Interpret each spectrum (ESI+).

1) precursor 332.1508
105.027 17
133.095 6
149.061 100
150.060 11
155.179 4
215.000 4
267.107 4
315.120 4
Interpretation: C18H18O5, seen as [M+NH4]+; assigned to Diethylene glycol dibenzoate, O=C(OCCOCCOC(=O)c1ccccc1)c1ccccc1. It comes off at 3.2 min.
Peak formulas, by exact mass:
m/z 315.120 C18H19O5+
m/z 149.061 C9H9O2+ (piece *CCOC(=O)c1ccccc1)
Possible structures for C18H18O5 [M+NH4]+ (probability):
Diethylene glycol dibenzoate, O=C(OCCOCCOC(=O)c1ccccc1)c1ccccc1: 93%
something else: 7%

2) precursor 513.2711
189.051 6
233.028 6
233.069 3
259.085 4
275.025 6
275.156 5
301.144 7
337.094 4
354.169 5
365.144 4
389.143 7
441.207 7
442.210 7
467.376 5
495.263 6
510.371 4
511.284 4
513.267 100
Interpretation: C33H35F2N2O+ fits the precursor and fragments; [M+H]+ of C33H34F2N2O. Structure not assigned. It comes off at 4.4 min.
Peak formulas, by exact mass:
m/z 513.267 precursor
m/z 495.263 C33H33F2N2+
m/z 441.207 C30H27F2O+
m/z 389.143 C24H19F2N2O+
m/z 259.085 C17H11N2O+
m/z 233.069 C15H9N2O+
m/z 189.051 C12H7F2+

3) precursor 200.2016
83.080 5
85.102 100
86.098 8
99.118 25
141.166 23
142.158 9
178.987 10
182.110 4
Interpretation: The ion is C12H26NO+. It comes off at 5.5 min.
Peak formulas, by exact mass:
m/z 142.158 C9H20N+
m/z 99.118 C7H15+
m/z 86.098 C5H12N+
m/z 85.102 C6H13+

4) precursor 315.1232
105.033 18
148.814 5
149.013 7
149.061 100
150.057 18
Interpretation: [M+H]+ of C18H18O5: Diethylene glycol dibenzoate, O=C(OCCOCCOC(=O)c1ccccc1)c1ccccc1, or an isomer much like it. It comes off at 8.2 min.
Peak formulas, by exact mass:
m/z 149.061 C9H9O2+
m/z 105.033 C7H5O+
Possible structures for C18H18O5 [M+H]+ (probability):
Diethylene glycol dibenzoate, O=C(OCCOCCOC(=O)c1ccccc1)c1ccccc1: 40%
something else: 60%

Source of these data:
MS platform: maXis
Sample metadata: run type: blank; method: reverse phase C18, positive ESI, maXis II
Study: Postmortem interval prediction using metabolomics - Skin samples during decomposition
